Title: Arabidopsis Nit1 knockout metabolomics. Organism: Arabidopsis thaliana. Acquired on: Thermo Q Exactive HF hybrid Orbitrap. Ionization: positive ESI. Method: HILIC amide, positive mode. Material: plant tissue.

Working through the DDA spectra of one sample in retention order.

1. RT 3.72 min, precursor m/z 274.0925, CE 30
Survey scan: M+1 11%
big peaks (>30%) at m/z 98.0602 [C5H8NO+ (C6H8O6 lost)] / 274.0923 [C11H16NO7+ (precursor)].
mid-size peaks (5-30%) at m/z 99.0919.
small peaks (<5%) at m/z 214.0677.
Annotation: Best formula C11H15NO7 as [M+H]+; not identified further.

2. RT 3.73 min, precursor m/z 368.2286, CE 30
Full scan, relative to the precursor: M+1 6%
big peaks (>30%) at m/z 109.1011 [C8H13+] / 127.1117 [C8H15O+] / 171.1380 [C10H19O2+ (C6H15NO6 lost)] / 213.0225.
mid-size peaks (5-30%) at m/z 57.0338 [C3H5O+] / 153.1275 [C10H17O+] / 155.1434 [C10H19O+] / 213.0471 / 301.2501 / 304.2164.
small peaks (<5%) at m/z 85.0285 [C4H5O2+] / 100.8757 / 124.1661 / 143.0183 [C2H7O7+] / 264.9812.
Annotation: C16H34NO8+; most likely C16H30O8 as [M+NH4]+. No structure assigned. Confidence 0.93.

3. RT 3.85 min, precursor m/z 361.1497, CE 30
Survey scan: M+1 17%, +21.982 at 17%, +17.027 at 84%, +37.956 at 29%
big peaks (>30%) at m/z 167.0705 [C9H11O3+ (C7H14O6 lost)].
mid-size peaks (5-30%) at m/z 121.0650 [C8H9O+] / 139.0755 [C8H11O2+] / 199.0967 [C10H15O4+ (C6H10O5 lost)].
small peaks (<5%) at m/z 123.0807 [C8H11O+] / 149.0602 [C9H9O2+].
Annotation: C16H25O9+; most likely C16H24O9 as [M+H]+. No structure assigned. Confidence 0.97.
Possible structures for C16H24O9 [M+H]+ (probability): COC(=O)C1=COC(OC2OC(CO)C(O)C(O)C2O)C2CCCC12 (in silico), p=13% | not listed, p=87%

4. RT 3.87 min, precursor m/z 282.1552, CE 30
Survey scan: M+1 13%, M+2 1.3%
big peaks (>30%) at m/z 85.0649 [C5H9O+ (C6H15NO6 lost)] / 103.0755 [C5H11O2+ (C6H13NO5 lost)].
mid-size peaks (5-30%) at m/z 207.0654 / 213.2243.
small peaks (<5%) at m/z 175.0391.
Annotation: C11H24NO7+; most likely C11H20O7 as [M+NH4]+. No structure assigned. Confidence 0.98.

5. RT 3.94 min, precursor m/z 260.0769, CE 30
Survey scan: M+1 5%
big peaks (>30%) at m/z 84.0446 [C4H6NO+ (C6H8O6 lost)] / 260.0769 [C10H14NO7+ (precursor)].
Annotation: The ion is C10H14NO7+. Confidence 0.97.

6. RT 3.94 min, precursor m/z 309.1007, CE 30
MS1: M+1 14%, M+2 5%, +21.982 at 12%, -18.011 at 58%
big peaks (>30%) at m/z 147.0476 [C6H11O2S+ (C6H10O5 lost)].
mid-size peaks (5-30%) at m/z 119.0528 [C5H11OS+ (C7H10O6 lost)] / 165.0584 [C6H13O3S+ (C6H8O4 lost)].
Annotation: Best ion formula, uncertain: C12H21O7S+. This ion alone may not settle the call. Confidence 0.80.

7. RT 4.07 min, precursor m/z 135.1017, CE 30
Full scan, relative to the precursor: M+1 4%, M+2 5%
big peaks (>30%) at m/z 73.0649 [C4H9O+ (C2H6O2 lost)].
mid-size peaks (5-30%) at m/z 79.0546 / 89.0598 [C4H9O2+ (C2H6O lost)] / 89.0761.
Annotation: The ion is C6H15O3+. Likely class: Organooxygen compounds. May be an in-source fragment. Confidence 1.00.

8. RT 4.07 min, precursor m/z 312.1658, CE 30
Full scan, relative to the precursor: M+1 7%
big peaks (>30%) at m/z 115.0756 [C6H11O2+ (C6H15NO6 lost)] / 133.0863 [C6H13O3+ (C6H13NO5 lost)].
mid-size peaks (5-30%) at m/z 69.0700 [C5H9+] / 75.0443 [C3H7O2+] / 214.0238.
small peaks (<5%) at m/z 214.0489.
Annotation: The ion is C12H26NO8+. Confidence 1.00.

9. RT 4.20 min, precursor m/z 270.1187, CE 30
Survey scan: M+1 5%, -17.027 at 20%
big peaks (>30%) at m/z 85.0285 [C4H5O2+ (C5H15NO6 lost)] / 91.0391 [C3H7O3+ (C6H13NO5 lost)] / 127.0391 [C6H7O3+ (C3H13NO5 lost)] / 145.0497 [C6H9O4+ (C3H11NO4 lost)].
mid-size peaks (5-30%) at m/z 61.0287 [C2H5O2+] / 73.0651 [C4H9O+ (C5H11NO7 lost)] / 97.0289 [C5H5O2+ (C4H15NO6 lost)] / 163.0601 [C6H11O5+ (C3H9NO3 lost)].
Annotation: C9H20NO8+; most likely C9H16O8 as [M+NH4]+. No structure assigned. Confidence 0.99.

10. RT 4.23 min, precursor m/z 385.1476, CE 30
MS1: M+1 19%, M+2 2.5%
big peaks (>30%) at m/z 223.0943 [C10H16NaO4+ (C6H10O5 lost)] / 385.1470 [C16H26NaO9+ (precursor)].
mid-size peaks (5-30%) at m/z 223.0606.
Annotation: C16H26NaO9+; most likely C16H26O9 as [M+Na]+. No structure assigned. Confidence 0.99.

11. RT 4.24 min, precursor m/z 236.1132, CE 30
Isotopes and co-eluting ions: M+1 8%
big peaks (>30%) at m/z 115.0756 [C6H11O2+ (C3H7NO4 lost)].
mid-size peaks (5-30%) at m/z 69.0701 [C5H9+ (C4H9NO6 lost)] / 73.0649 [C4H9O+ (C5H9NO5 lost)] / 97.0650 [C6H9O+ (C3H9NO5 lost)] / 219.0480.
Annotation: C9H18NO6+; most likely C9H14O6 as [M+NH4]+. No structure assigned. Confidence 0.76.

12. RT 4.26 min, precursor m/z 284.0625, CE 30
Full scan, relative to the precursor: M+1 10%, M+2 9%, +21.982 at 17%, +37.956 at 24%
big peaks (>30%) at m/z 81.0007 [CH5O2S+] / 122.0271 [C3H8NO2S+ (C6H10O3S lost)] / 135.0476 [C5H11O2S+ (C4H7NO3S lost)] / 181.0531 [C6H13O4S+ (C3H5NOS lost)].
mid-size peaks (5-30%) at m/z 76.0217 [C2H6NS+] / 112.0756 [C6H10NO+ (C3H8O4S2 lost)] / 163.0426 [C6H11O3S+ (C3H7NO2S lost)] / 238.0570 [C8H16NO3S2+ (CH2O2 lost)] / 266.0531 / 284.0623 [C9H18NO5S2+ (precursor)].
Annotation: C9H18NO5S2+; most likely C9H17NO5S2 as [M+H]+. No structure assigned. Likely class: Carboxylic acids and derivatives. Confidence 0.98.
Possible structures for C9H17NO5S2 [M+H]+ (probability): CS(=O)(=O)CCCCC(=O)NC(CS)C(=O)O (in silico), p=15% | not listed, p=85%

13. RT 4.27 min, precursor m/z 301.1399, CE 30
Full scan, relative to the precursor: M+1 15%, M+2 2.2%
big peaks (>30%) at m/z 121.0762 [C7H9N2+ (C6H12O6 lost)] / 139.0868 [C7H11N2O+ (C6H10O5 lost)].
mid-size peaks (5-30%) at m/z 85.0286 [C4H5O2+] / 145.0494 [C6H9O4+ (C7H12N2O2 lost)].
small peaks (<5%) at m/z 127.0394 [C6H7O3+ (C7H14N2O3 lost)].
Annotation: C13H21N2O6+; most likely C13H20N2O6 as [M+H]+. No structure assigned. Likely class: Organooxygen compounds. Confidence 0.97.

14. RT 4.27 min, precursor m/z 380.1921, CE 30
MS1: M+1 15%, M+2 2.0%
big peaks (>30%) at m/z 137.0964 [C9H13O+] / 155.1068 [C9H15O2+] / 165.0912 [C10H13O2+] / 201.1124 [C10H17O4+ (C6H13NO5 lost)].
mid-size peaks (5-30%) at m/z 85.0286 [C4H5O2+] / 109.1013 [C8H13+] / 183.1019 [C10H15O3+ (C6H15NO6 lost)] / 218.0510 [C4H12NO9+ (C12H18 lost)].
small peaks (<5%) at m/z 125.0604 [C7H9O2+].
Annotation: The ion is C16H30NO9+. Confidence 1.00.

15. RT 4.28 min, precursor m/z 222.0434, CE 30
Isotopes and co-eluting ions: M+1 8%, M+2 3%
big peaks (>30%) at m/z 97.0286 [C5H5O2+ (C2H7NO3S lost)] / 127.0391 [C6H7O3+ (CH5NO2S lost)] / 204.0328 [C7H10NO4S+ (H2O lost)] / 222.0432 [C7H12NO5S+ (precursor)].
mid-size peaks (5-30%) at m/z 69.0337 [C4H5O+ (C3H7NO4S lost)] / 78.0007 [CH4NOS+ (C6H8O4 lost)] / 81.0335 [C5H5O+ (C2H7NO4S lost)] / 85.0287 [C4H5O2+ (C3H7NO3S lost)] / 99.0442 [C5H7O2+ (C2H5NO3S lost)] / 109.0283 [C6H5O2+ (CH7NO3S lost)] / 113.0058 [C5H5OS+ (C2H7NO4 lost)] / 143.0161 [C6H7O2S+ (CH5NO3 lost)] / 145.0494 [C6H9O4+ (CH3NOS lost)] / 156.0113 [C6H6NO2S+ (CH6O3 lost)].
small peaks (<5%) at m/z 59.9905 [CH2NS+ (C6H10O5 lost)] / 101.0056 [C4H5OS+ (C3H7NO4 lost)].
Annotation: The ion is C7H12NO5S+. Confidence 0.99.
Possible structures for C7H11NO5S [M+H]+ (probability): N=C1OC2C(OC(CO)C(O)C2O)S1, p=29% | OCC1OC2NC(=S)OC2C(O)C1O, p=16% | OCC(O)C1OC2NC(=S)OC2C1O, p=14% | OCC(O)C1OC(O)C2OC(=S)NC12, p=6% | OCC1OC(O)C(O)C2NC(=S)OC12, p=5% | not listed, p=30%

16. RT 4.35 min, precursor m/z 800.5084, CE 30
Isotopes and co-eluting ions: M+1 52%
big peaks (>30%) at m/z 184.0735 [C5H15NO4P+].
mid-size peaks (5-30%) at m/z 86.0965 [C5H12N+] / 800.5071 [C42H75NO11P+ (precursor)].
small peaks (<5%) at m/z 125.0000 [C2H6O4P+].
Annotation: The ion is C42H75NO11P+. Confidence 0.94.

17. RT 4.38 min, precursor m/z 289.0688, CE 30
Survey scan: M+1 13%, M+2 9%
big peaks (>30%) at m/z 127.0392 [C6H7O3+ (C4H11KO4 lost)].
mid-size peaks (5-30%) at m/z 85.0284 [C4H5O2+] / 95.0127 [C5H3O2+ (C5H15KO5 lost)] / 113.0234 [C5H5O3+ (C5H13KO4 lost)] / 141.0184 [C6H5O4+ (C4H13KO3 lost)] / 177.0399 [C6H9O6+ (C4H9KO lost)] / 253.0344 / 271.0457.
small peaks (<5%) at m/z 209.0448 / 243.0515.
Annotation: C10H18KO7+; most likely C10H18O7 as [M+K]+. No structure assigned. This ion alone may not settle the call. Confidence 0.93.

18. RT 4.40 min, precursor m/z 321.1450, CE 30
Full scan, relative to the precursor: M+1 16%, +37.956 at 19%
big peaks (>30%) at m/z 164.0708 [C9H10NO2+ (C7H11NO3 lost)] / 182.0815 [C9H12NO3+ (C7H9NO2 lost)].
mid-size peaks (5-30%) at m/z 122.0603 [C7H8NO+ (C9H13NO4 lost)] / 136.0761 [C8H10NO+ (C8H11NO4 lost)].
Annotation: The ion is C16H21N2O5+. Confidence 0.98.
